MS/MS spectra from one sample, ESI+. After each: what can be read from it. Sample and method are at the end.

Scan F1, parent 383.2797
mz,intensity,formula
71.0859,41,C5H11+
79.0545,25,C6H7+
81.0701,32,C6H9+
83.0857,19,C6H11+
91.0543,26,C7H7+
93.0700,36,C7H9+
95.0856,32,C7H11+
97.0650,17,C6H9O+
97.1013,31,C7H13+
99.0806,42,C6H11O+
105.0701,17,C8H9+
107.0492,23,C7H7O+
107.0856,34,C8H11+
109.1013,100,C8H13+
119.0857,35,C9H11+
125.0962,32,C8H13O+
135.0806,21,C9H11O+
137.0963,35,C9H13O+
149.0964,19,C10H13O+
155.1068,18,C9H15O2+
173.1175,31,C9H17O3+
179.1069,21,C11H15O2+
193.1225,43,C12H17O2+
229.1796,18,C13H25O3+
263.2008,17,C17H27O2+
273.1848,23,
291.1955,58,
319.2267,25,C20H31O3+ (loss of C2H8O2)
ID: The ion is C22H39O5+. Class: Fatty Acyls. Confidence 0.99. Retention time: 802 s.

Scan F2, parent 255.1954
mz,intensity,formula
79.0545,8,C6H7+
81.0701,21,C6H9+
83.0493,100,C5H7O+
83.0857,6,C6H11+
85.0650,7,C5H9O+
91.0543,5,C7H7+
93.0699,19,C7H9+
95.0856,20,C7H11+
97.1013,4,C7H13+
99.0441,17,C5H7O2+
107.0856,20,C8H11+
109.1014,9,C8H13+
111.0807,10,C7H11O+
119.0857,4,
121.1013,16,C9H13+
125.0963,4,C8H13O+
131.0857,6,C10H11+
135.0805,5,C9H11O+
135.1169,6,C10H15+
149.0962,3,
149.1327,10,C11H17+
153.0915,4,
163.1484,27,C12H19+ (loss of C3H8O3)
173.1326,11,C13H17+ (loss of C2H10O3)
181.1591,5,C12H21O+ (loss of C3H6O2)
191.1432,17,C13H19O+ (loss of C2H8O2)
209.1538,45,C13H21O2+ (loss of C2H6O)
210.1127,4,
ID: Ion C15H27O3+, likely [M+H]+ of C15H26O3; structure open. Confidence 0.85. Retention time: 804 s.

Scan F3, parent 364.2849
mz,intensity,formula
79.0545,16,C6H7+
81.0701,17,C6H9+
83.0856,4,C6H11+
91.0543,7,C7H7+
93.0700,23,C7H9+
95.0856,17,C7H11+
98.0966,6,C6H12N+
105.0701,7,C8H9+
107.0857,16,C8H11+
109.1013,10,C8H13+
119.0856,9,C9H11+
121.1013,12,C9H13+
133.1013,11,C10H13+
135.1169,11,C10H15+
147.1172,5,C11H15+
149.1327,7,C11H17+
154.1229,12,C9H16NO+
159.1170,4,C12H15+
161.1329,5,C12H17+
164.1437,7,C11H18N+
175.1484,3,C13H19+
177.1278,4,C12H17O+
200.1645,6,C11H22NO2+
259.2058,5,C18H27O+
276.2320,4,C18H30NO+ (loss of C4H8O2)
305.2473,3,C20H33O2+ (loss of C2H5NO)
322.2742,18,C20H36NO2+ (loss of C2H2O)
364.2854,100,C22H38NO3+ (precursor)
ID: The ion is C22H38NO3+. Confidence 0.99. Retention time: 824 s.

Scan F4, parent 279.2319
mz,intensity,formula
79.0545,9,C6H7+
81.0701,100,C6H9+
83.0857,5,C6H11+
91.0542,3,
93.0700,9,C7H9+
95.0856,81,C7H11+
97.1013,3,C7H13+
105.0701,4,C8H9+
107.0856,9,C8H11+
109.1013,55,C8H13+
119.0857,4,C9H11+
121.1013,8,C9H13+
123.1169,33,C9H15+
125.0606,7,
126.0633,5,
131.0860,3,C10H11+
133.1012,4,C10H13+
135.1170,5,C10H15+
137.1327,14,C10H17+
147.1169,4,C11H15+
149.0235,5,
149.1328,4,C11H17+
159.1173,3,
173.1327,5,
206.1986,3,
219.0576,4,
261.2215,4,C18H29O+ (loss of H2O)
279.2318,41,C18H31O2+ (precursor)
ID: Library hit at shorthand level: FA 18:3 | C18H30O2 | [M+H]+. The chain is known only by its carbons and double bonds. Retention time: 817 s.

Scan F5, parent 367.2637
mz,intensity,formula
79.0545,27,C6H7+
81.0701,51,C6H9+
91.0544,41,C7H7+
93.0700,83,C7H9+
95.0493,33,C6H7O+
95.0856,60,C7H11+
105.0700,84,C8H9+
107.0856,72,C8H11+
109.1013,52,C8H13+
119.0857,100,C9H11+
121.1013,57,C9H13+
131.0857,62,C10H11+
133.1013,73,C10H13+
135.0806,21,C9H11O+
135.1168,26,C10H15+
143.0856,44,C11H11+
145.1013,80,C11H13+
147.1169,29,C11H15+
149.0963,22,C10H13O+
157.1015,66,C12H13+
159.1171,48,C12H15+
161.0963,62,C11H13O+
169.1014,23,C13H13+
171.1169,30,C13H15+
173.1327,34,C13H17+
175.1485,25,C13H19+
183.1171,30,C14H15+
209.1329,26,C16H17+
ID: The ion is C25H35O2+. Confidence 0.99. Retention time: 808 s.
Chance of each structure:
  CC(C=O)=CC=CC=C(C)C=CC=C(C)C=CC1C(C)=CC(O)CC1(C)C as [M+H]+: 0.19
  CC(C=O)=CC=CC=C(C)C=CC=C(C)C=CC1(O)C(C)(C)CCCC1(C)O as [M+H-H2O]+: 0.08
  something else: 0.73

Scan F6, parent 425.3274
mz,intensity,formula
81.0701,64,C6H9+
83.0858,17,C6H11+
93.0700,24,C7H9+
95.0856,74,C7H11+
97.1013,16,C7H13+
101.0962,100,C6H13O+
105.0701,28,C8H9+
107.0856,38,C8H11+
109.1013,44,C8H13+
111.0806,21,C7H11O+
119.0857,30,C9H11+
121.1013,34,C9H13+
123.1169,25,C9H15+
133.1014,24,C10H13+
135.1170,34,C10H15+
137.1326,14,C10H17+
145.1013,19,C11H13+
147.1170,52,C11H15+
149.1327,25,C11H17+
159.1170,20,C12H15+
161.1328,21,C12H17+
165.1277,18,C11H17O+
175.1482,15,C13H19+
183.1381,18,C11H19O2+
197.1535,15,C12H21O2+
347.2588,49,C22H35O3+ (loss of C3H10O2)
379.2849,22,C23H39O4+ (loss of C2H6O)
407.3686,14,
ID: The ion is C25H45O5+. Confidence 0.97. Retention time: 809 s.

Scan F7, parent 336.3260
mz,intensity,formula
71.0858,12,C5H11+
79.0545,17,C6H7+
81.0701,91,C6H9+
83.0857,60,C6H11+
91.0543,15,C7H7+
93.0700,29,C7H9+
95.0856,100,C7H11+
97.1013,46,C7H13+
100.0758,15,C5H10NO+
105.0700,17,C8H9+
107.0856,23,C8H11+
109.1013,61,C8H13+
111.0805,10,C7H11O+
111.1170,15,C8H15+
114.0915,14,C6H12NO+
119.0857,20,C9H11+
121.1014,23,C9H13+
123.1169,27,C9H15+
133.1012,22,C10H13+
135.1170,22,C10H15+
137.1325,13,C10H17+
147.1169,18,C11H15+
149.1327,11,C11H17+
161.1327,15,C12H17+
175.1481,11,C13H19+
301.2885,44,C22H37+ (loss of H2O + NH3)
319.2997,78,C22H39O+ (loss of NH3)
336.3258,45,C22H42NO+ (precursor)
ID: Ion C22H42NO+, likely [M+H]+ of C22H41NO; structure open. Confidence 0.95. Retention time: 825 s.

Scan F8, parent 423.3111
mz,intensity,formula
79.0545,3,C6H7+
81.0701,9,C6H9+
83.0857,3,C6H11+
91.0544,2,C7H7+
93.0700,5,C7H9+
95.0856,8,C7H11+
105.0700,4,C8H9+
107.0856,6,C8H11+
109.0650,6,C7H9O+
109.1012,3,C8H13+
119.0858,5,C9H11+
121.1012,4,C9H13+
123.0805,28,C8H11O+
133.1015,3,C10H13+
135.0805,5,C9H11O+
135.1169,3,C10H15+
137.0965,3,C9H13O+
145.1013,3,C11H13+
147.1167,3,C11H15+
149.0964,2,C10H13O+
177.1272,3,C12H17O+
179.1432,26,C12H19O+
275.2003,4,C18H27O2+
293.2114,3,C18H29O3+
303.2676,4,C21H35O+
331.2633,30,C22H35O2+ (loss of C3H8O3)
349.2749,7,C22H37O3+ (loss of C3H6O2)
423.3105,100,C25H43O5+ (precursor)
ID: Ion C25H43O5+, likely [M+H]+ of C25H42O5; structure open. Confidence 0.84. Retention time: 809 s.
Chance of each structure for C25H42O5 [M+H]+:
  CCCCCc1oc(C=CCCCCCCCCC(=O)OCC(O)CO)c(C)c1C (in silico): 0.16
  something else: 0.84

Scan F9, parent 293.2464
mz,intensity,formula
71.0859,8,C5H11+
79.0545,10,C6H7+
81.0338,13,C5H5O+
81.0701,26,C6H9+
91.0543,8,C7H7+
93.0700,11,C7H9+
95.0493,18,C6H7O+
95.0857,22,C7H11+
99.0806,9,C6H11O+
105.0700,5,C8H9+
107.0491,5,C7H7O+
107.0858,7,C8H11+
109.0648,4,
109.1013,9,C8H13+
117.0701,4,C9H9+
119.0857,7,C9H11+
121.1015,5,C9H13+
123.1171,4,C9H15+
125.0963,7,C8H13O+
131.0857,6,C10H11+
133.1016,5,C10H13+
137.0964,5,C9H13O+
151.1120,100,C10H15O+
159.1173,5,C12H15+
165.1277,4,C11H17O+
177.1277,10,C12H17O+
191.1436,4,C13H19O+
275.2003,12,
ID: The ion is C19H33O2+. Confidence 0.91. Retention time: 801 s.

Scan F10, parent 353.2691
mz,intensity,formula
79.0545,44,C6H7+
81.0338,27,
81.0701,100,C6H9+
85.0650,24,
91.0543,39,C7H7+
93.0700,77,C7H9+
95.0493,40,C6H7O+
95.0856,80,C7H11+
97.0650,28,C6H9O+
97.1013,27,C7H13+
101.0962,46,
105.0700,39,C8H9+
107.0856,46,C8H11+
109.1014,48,C8H13+
119.0856,37,C9H11+
121.1013,77,C9H13+
131.0857,37,C10H11+
133.1012,33,C10H13+
135.1169,23,C10H15+
137.0963,66,C9H13O+
139.1119,47,C9H15O+
149.0963,35,C10H13O+
151.1120,25,C10H15O+
159.1171,29,C12H15+
177.1277,27,C12H17O+
275.2006,90,C18H27O2+ (loss of C3H10O2)
307.2260,29,
321.2425,58,
ID: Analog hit: FA 18:2;O3 | [M+H-H2O]+ | delta +42.0470 | +C3H6. That gives C21H37O4+. The formula is firmer than the structure. Retention time: 817 s.

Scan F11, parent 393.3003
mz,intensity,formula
79.0545,6,C6H7+
81.0701,13,C6H9+
91.0543,6,C7H7+
93.0700,14,C7H9+
95.0856,9,C7H11+
97.0650,5,C6H9O+
105.0699,6,C8H9+
106.9965,7,
107.0856,15,C8H11+
109.0649,7,C7H9O+
109.1013,5,C8H13+
119.0856,7,C9H11+
121.1013,8,C9H13+
123.0805,6,C8H11O+
135.0805,34,C9H11O+
135.1171,5,C10H15+
145.1013,5,C11H13+
147.1169,8,C11H15+
149.0963,6,C10H13O+
165.0914,9,C10H13O2+
165.1275,6,C11H17O+
177.1277,24,C12H17O+
179.1433,5,C12H19O+
191.1430,6,C13H19O+
329.2475,9,C22H33O2+ (loss of C2H8O2)
347.2584,14,C22H35O3+ (loss of C2H6O)
361.2743,100,C23H37O3+ (loss of CH4O)
393.3055,5,
ID: The ion is C24H41O4+. Confidence 0.99. Retention time: 810 s.

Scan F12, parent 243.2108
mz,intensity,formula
71.0495,5,
79.0545,7,C6H7+
81.0701,37,C6H9+
85.0650,9,
91.0543,14,C7H7+
93.0700,8,C7H9+
95.0856,22,C7H11+
105.0700,14,C8H9+
107.0856,7,C8H11+
109.1013,7,C8H13+
117.0701,8,C9H9+
119.0857,14,C9H11+
121.1013,11,C9H13+
123.1170,7,C9H15+
131.0857,27,C10H11+
132.9670,3,
133.1014,10,C10H13+
135.1169,5,C10H15+
145.1013,20,C11H13+ (loss of C7H14)
147.1170,21,C11H15+ (loss of C7H12)
159.1171,16,C12H15+ (loss of C6H12)
161.1328,13,C12H17+ (loss of C6H10)
165.1277,7,
173.1327,19,C13H17+ (loss of C5H10)
178.9599,5,
187.1482,12,C14H19+ (loss of C4H8)
201.1642,5,C15H21+ (loss of C3H6)
243.2110,100,C18H27+ (precursor)
ID: The ion is C18H27+. Confidence 1.00. Retention time: 816 s.

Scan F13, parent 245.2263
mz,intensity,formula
79.0545,10,C6H7+
81.0701,17,C6H9+
83.0858,3,C6H11+
91.0544,13,C7H7+
93.0701,16,C7H9+
95.0857,18,C7H11+
97.1012,1,
105.0701,10,C8H9+
107.0857,12,C8H11+
109.1013,8,C8H13+
119.0857,15,C9H11+
121.1013,19,C9H13+
123.1170,5,C9H15+
133.1014,20,C10H13+
135.1170,11,C10H15+
137.1323,3,C10H17+
145.1011,1,C11H13+
147.1170,19,C11H15+ (loss of C7H14)
149.1329,10,C11H17+ (loss of C7H12)
151.1487,2,C11H19+ (loss of C7H10)
161.1328,28,C12H17+ (loss of C6H12)
163.1484,14,C12H19+ (loss of C6H10)
175.1484,17,C13H19+ (loss of C5H10)
177.1640,2,C13H21+ (loss of C5H8)
189.1640,7,C14H21+ (loss of C4H8)
203.1801,3,C15H23+ (loss of C3H6)
217.1958,2,C16H25+ (loss of C2H4)
245.2266,100,C18H29+ (precursor)
ID: The ion is C18H29+. Confidence 1.00. Retention time: 808 s.

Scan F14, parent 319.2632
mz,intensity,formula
79.0545,40,C6H7+
81.0701,43,C6H9+
83.0494,10,C5H7O+
89.0599,33,
91.0543,23,C7H7+
93.0700,71,C7H9+
95.0493,11,C6H7O+
95.0857,37,C7H11+
105.0700,23,C8H9+
107.0493,30,C7H7O+
107.0857,58,C8H11+
109.0649,11,C7H9O+
109.1013,18,C8H13+
119.0857,18,C9H11+
121.0649,13,C8H9O+
121.1013,50,C9H13+
131.0857,19,C10H11+
133.1013,21,C10H13+
135.0806,28,C9H11O+
135.1170,59,C10H15+
145.1015,12,C11H13+
147.1169,12,C11H15+
149.0964,22,C10H13O+
149.1327,36,C11H17+
163.1483,12,C12H19+
273.1852,29,
277.2161,100,C18H29O2+ (loss of C3H6)
319.2637,32,C21H35O2+ (precursor)
ID: The ion is C21H35O2+. Confidence 0.98. Retention time: 810 s.

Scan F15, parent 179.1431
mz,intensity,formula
79.0545,56,C6H7+
81.0336,18,C5H5O+ (loss of C7H14)
81.0701,82,C6H9+ (loss of C6H10O)
83.0493,35,C5H7O+ (loss of C7H12)
83.0858,16,C6H11+ (loss of C6H8O)
85.0648,5,C5H9O+ (loss of C7H10)
91.0543,54,C7H7+ (loss of C5H12O)
93.0700,44,C7H9+ (loss of C5H10O)
95.0492,13,C6H7O+ (loss of C6H12)
95.0856,77,C7H11+ (loss of C5H8O)
97.0649,43,C6H9O+ (loss of C6H10)
97.1011,5,C7H13+ (loss of C5H6O)
99.0804,2,C6H11O+ (loss of C6H8)
105.0700,29,C8H9+ (loss of C4H10O)
107.0857,14,C8H11+ (loss of C4H8O)
109.0649,11,C7H9O+ (loss of C5H10)
109.1012,17,C8H13+ (loss of C4H6O)
111.0805,10,C7H11O+ (loss of C5H8)
113.0960,13,C7H13O+ (loss of C5H6)
119.0856,37,C9H11+ (loss of C3H8O)
120.0525,2,
121.1015,10,C9H13+ (loss of C3H6O)
123.0805,7,C8H11O+ (loss of C4H8)
133.1013,30,C10H13+ (loss of C2H6O)
135.1169,10,C10H15+ (loss of C2H4O)
137.0959,4,C9H13O+ (loss of C3H6)
161.1327,30,C12H17+ (loss of H2O)
179.1430,100,C12H19O+ (precursor)
ID: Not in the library, but it fragments like Perillaldehyde (C=C(C)C1CC=C(C=O)CC1) offset by +28.0313 = +C2H4. Ion C12H19O+, neutral C12H18O. The formula is firmer than the structure. Retention time: 824 s.

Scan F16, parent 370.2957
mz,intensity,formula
79.0545,39,C6H7+
81.0701,49,C6H9+
83.0858,15,C6H11+
87.0807,62,C5H11O+
91.0543,42,C7H7+
93.0700,54,C7H9+
95.0856,79,C7H11+
97.1013,24,C7H13+
105.0700,40,C8H9+
107.0856,45,C8H11+
109.1013,98,C8H13+
119.0857,55,C9H11+
121.1013,50,C9H13+
125.0962,23,C8H13O+
131.0857,31,C10H11+
133.1014,35,C10H13+
135.0805,17,C9H11O+
137.0963,54,C9H13O+
139.1120,30,C9H15O+
145.1014,23,C11H13+
147.1170,23,C11H15+
149.0963,16,C10H13O+
173.1175,45,C9H17O3+
215.1643,38,C12H23O3+
217.1435,20,C11H21O4+
257.1906,16,C18H25O+
275.2005,100,C18H27O2+ (loss of C3H13NO2)
307.2267,25,C19H31O3+ (loss of C2H9NO)
ID: The ion is C21H40NO4+. Confidence 0.99. Retention time: 806 s.

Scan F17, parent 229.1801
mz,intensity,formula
71.0495,3,
79.0545,2,
81.0701,9,C6H9+
83.0858,5,C6H11+
85.0650,9,C5H9O+
91.0544,11,C7H7+
93.0700,8,C7H9+
95.0856,18,C7H11+
107.0855,2,
109.1014,100,C8H13+
111.0806,4,C7H11O+
119.0857,18,C9H11+
137.0963,20,
155.1069,13,C9H15O2+ (loss of C4H10O)
173.1175,33,C9H17O3+ (loss of C4H8)
183.1386,2,
229.1803,2,C13H25O3+ (precursor)
ID: The ion is C13H25O3+. Confidence 1.00. Retention time: 820 s.

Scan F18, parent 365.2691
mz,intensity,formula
79.0545,12,C6H7+
81.0701,36,C6H9+
83.0494,22,C5H7O+
91.0544,26,C7H7+
93.0700,28,C7H9+
95.0493,6,C6H7O+
95.0857,10,C7H11+
99.0805,4,
105.0700,30,C8H9+
107.0493,4,C7H7O+
107.0857,33,C8H11+
109.0650,11,C7H9O+
109.1013,47,C8H13+
119.0858,6,C9H11+
121.0650,9,C8H9O+
121.1012,4,
123.1169,18,C9H15+
131.0856,6,C10H11+
133.1014,100,C10H13+
135.0807,8,C9H11O+
145.1013,5,C11H13+
151.1120,85,C10H15O+
161.0962,6,C11H13O+
179.1069,14,C11H15O2+
197.1539,23,C12H21O2+
273.1848,14,
319.2269,12,C20H31O3+ (loss of C2H6O)
365.2689,8,C22H37O4+ (precursor)
ID: Ion formula probably C22H37O4+. Confidence 0.70. Retention time: 801 s.

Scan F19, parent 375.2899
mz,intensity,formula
79.0545,5,C6H7+
81.0701,10,C6H9+
91.0544,6,C7H7+
93.0700,10,C7H9+
95.0856,8,C7H11+
97.0649,4,C6H9O+
105.0700,11,C8H9+
107.0857,10,C8H11+
109.0648,9,C7H9O+
109.1012,3,C8H13+
119.0857,11,C9H11+
121.1013,10,C9H13+
123.0805,6,C8H11O+
131.0856,6,C10H11+
133.1014,7,C10H13+
135.0806,82,C9H11O+
135.1167,4,C10H15+
145.1013,8,C11H13+
147.1169,4,C11H15+
149.0964,6,C10H13O+
157.1015,5,
159.1173,6,C12H15+
161.0963,6,
173.1324,3,C13H17+
177.1276,45,C12H17O+
191.1434,5,C13H19O+
329.2473,6,
375.2906,100,C24H39O3+ (precursor)
ID: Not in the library, but it fragments like 5-(1,2,4a,5-tetramethyl-7-oxo-3,4,8,8a-tetrahydro-2H-naphthalen-1-yl)-3-methylpentanoic acid (CC1=CC(=O)CC2C1(C)CCC(C)C2(C)CCC(C)CC(=O)O) offset by +54.0470 = +C4H6. Ion C24H39O3+, neutral C24H38O3. Treat the relationship as a lead only. Retention time: 823 s.

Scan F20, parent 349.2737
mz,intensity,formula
71.0859,3,
79.0545,3,C6H7+
81.0701,9,C6H9+
83.0856,2,C6H11+
91.0543,3,C7H7+
93.0700,7,C7H9+
95.0856,14,C7H11+
99.0806,3,C6H11O+
105.0701,4,C8H9+
107.0856,6,C8H11+
109.0649,11,C7H9O+
109.1013,7,C8H13+
111.0805,2,C7H11O+
119.0857,7,C9H11+
121.1013,5,C9H13+
123.0805,32,C8H11O+
131.0857,3,C10H11+
133.1013,4,C10H13+
135.0805,3,C9H11O+
137.0963,5,C9H13O+
145.1014,3,C11H13+
147.1170,3,C11H15+
159.1171,2,C12H15+
167.1432,3,
179.1433,77,C12H19O+
293.2108,7,
303.2316,7,C20H31O2+ (loss of C2H6O)
349.2745,100,C22H37O3+ (precursor)
ID: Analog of FA 18:3 ethyl ester; mass difference +42.0106, +C2H2O. Formula C22H36O3, [M+H]+. The scaffold is a hypothesis. Retention time: 818 s.

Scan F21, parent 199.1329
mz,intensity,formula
74.0967,1,
79.0545,28,C6H7+
81.0701,16,C6H9+
83.0494,5,C5H7O+
83.0857,46,C6H11+
87.0444,2,
91.0544,5,C7H7+
93.0700,15,C7H9+
97.1013,100,C7H13+
105.0702,1,
107.0857,41,C8H11+ (loss of C3H8O3)
109.0648,1,
109.1013,3,
111.0806,5,C7H11O+ (loss of C4H8O2)
117.0700,3,
125.0963,60,C8H13O+ (loss of C3H6O2)
135.0806,12,C9H11O+ (loss of C2H8O2)
143.1066,2,
153.0913,3,
ID: The ion is C11H19O3+. Confidence 1.00. Retention time: 803 s.
Chance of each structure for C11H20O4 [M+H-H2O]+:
  azelaic acid monoethyl ester, CCOC(=O)CCCCCCCC(=O)O: 0.16
  something else: 0.84

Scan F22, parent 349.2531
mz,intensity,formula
79.0545,29,C6H7+
81.0701,45,C6H9+
91.0543,43,C7H7+
93.0700,78,C7H9+
95.0493,31,C6H7O+
95.0856,54,C7H11+
105.0700,86,C8H9+
107.0856,66,C8H11+
109.1013,48,C8H13+
119.0857,100,C9H11+
121.1013,88,C9H13+
123.0806,25,C8H11O+
131.0857,59,C10H11+
133.1013,65,C10H13+
135.1170,26,C10H15+
143.0857,40,C11H11+
145.1013,72,C11H13+
147.1170,24,C11H15+
157.1015,59,C12H13+
159.1171,35,C12H15+
161.0963,25,C11H13O+
171.1170,25,C13H15+
173.1326,28,C13H17+
179.1433,27,C12H19O+
183.1171,24,C14H15+
187.1483,30,C14H19+
209.1331,24,C16H17+
349.2545,65,C25H33O+ (precursor)
ID: The ion is C25H33O+. Confidence 0.91. Retention time: 804 s.
Chance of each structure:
  CC(C=O)=CC=CC=C(C)C=CC=C(C)C=CC1C(C)=CC(O)CC1(C)C as [M+H-H2O]+: 0.09
  CC(C=O)=CC=CC=C(C)C=CC=C(C)C=CC1C(C)=CC=CC1(C)C as [M+H]+ (in silico): 0.04
  CC(C)=CC=CC(C)=CC=CC(C)=CC=CC=C(C)C=CC=C(C)C=O as [M+H]+ (in silico): 0.03
  something else: 0.84

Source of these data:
Species: Solanum lycopersicum
Instrument: Q Exactive
Study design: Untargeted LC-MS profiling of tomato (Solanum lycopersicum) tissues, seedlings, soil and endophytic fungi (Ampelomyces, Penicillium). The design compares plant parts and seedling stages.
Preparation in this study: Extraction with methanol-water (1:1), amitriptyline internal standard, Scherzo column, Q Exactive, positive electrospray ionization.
Extract: methanol-water (1:1)
Material: Seedling
Method: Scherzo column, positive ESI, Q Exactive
Time: 1 days post planting
Dataset: Tomato Endophyte Positive Mode
